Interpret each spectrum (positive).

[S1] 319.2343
67.0542,3;72.0444,2;84.0444,8 C4H6NO+;84.0808,63 C5H10N+;85.0886,10;86.0964,4;100.0394,39 C4H6NO2+;102.0914,100 C5H12NO+;112.0394,7 C5H6NO2+;119.1180,12 C5H15N2O+;120.0808,2;122.0965,4 C8H12N+;137.1075,10 C8H13N2+;138.0915,10 C8H12NO+;140.0707,4 C7H10NO2+;154.0864,14 C8H12NO2+;165.1025,14 C9H13N2O+;168.1022,3;201.1237,73 C9H17N2O3+;319.2342,4 C14H31N4O4+ precursor
Call: C14H31N4O4+; most likely C14H30N4O4 as [M+H]+. No structure assigned. It comes off at 552 s.
Structure candidates for C14H30N4O4 [M+H]+, most likely first: NCCCCCN(O)C(=O)CCC(=O)NCCCCCNO (in silico): 0.17 | NCCCCCN(O)C(=O)CCC(=O)N(O)CCCCCN (in silico): 0.04 | not listed: 0.79

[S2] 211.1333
53.0386,9 C4H5+;55.0179,6 C3H3O+;55.0543,73 C4H7+;57.0335,7 C3H5O+;57.0699,14 C4H9+;67.0542,38 C5H7+;69.0699,24 C5H9+;70.0651,5;71.0492,33 C4H7O+;79.0543,29 C6H7+;81.0699,28 C6H9+;83.0492,100 C5H7O+;91.0543,13 C7H7+;93.0699,28 C7H9+;95.0493,9 C6H7O+;95.0856,55 C7H11+;97.0649,61 C6H9O+;99.0442,19 C5H7O2+;105.0700,11 C8H9+;107.0857,14 C8H11+;109.1013,8 C8H13+;119.0858,7 C9H11+ loss of C3H8O3;121.1014,5 C9H13+ loss of C3H6O3;127.0392,12 C6H7O3+ loss of C6H12;135.1171,5 C10H15+ loss of C2H4O3;141.0551,9 C7H9O3+ loss of C5H10;147.1173,5 C11H15+ loss of CH2O2 + H2O;149.0965,6 C10H13O+ loss of C2H6O2
Call: Composition C12H19O3+; not identified further. It comes off at 553 s.

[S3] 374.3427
69.0697,6 C5H9+;81.0697,3;84.0806,11 C5H10N+;86.0963,4;91.0541,100 C7H7+;123.1169,3;282.2796,36 C18H36NO+ loss of C7H8;374.3423,43 C25H44NO+ precursor
Call: C25H44NO+; most likely C25H44NO as [M]+. No structure assigned. It comes off at 545 s.
Structure candidates for C25H44NO [M]+, most likely first: benzyl-hexadecanoyl-dimethylazanium, CCCCCCCCCCCCCCCC(=O)[N+](C)(C)Cc1ccccc1: 0.26 | CCCCCCCCCCC(=O)CCCCC[N+](C)(C)Cc1ccccc1 (in silico): 0.06 | not listed: 0.68

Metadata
Sample origin: Streptomyces coelicolor
Instrument: Orbitrap ID-X
Sample metadata: extract: butanol; method: Orbitrap ID-X LC-MS/MS
Dataset: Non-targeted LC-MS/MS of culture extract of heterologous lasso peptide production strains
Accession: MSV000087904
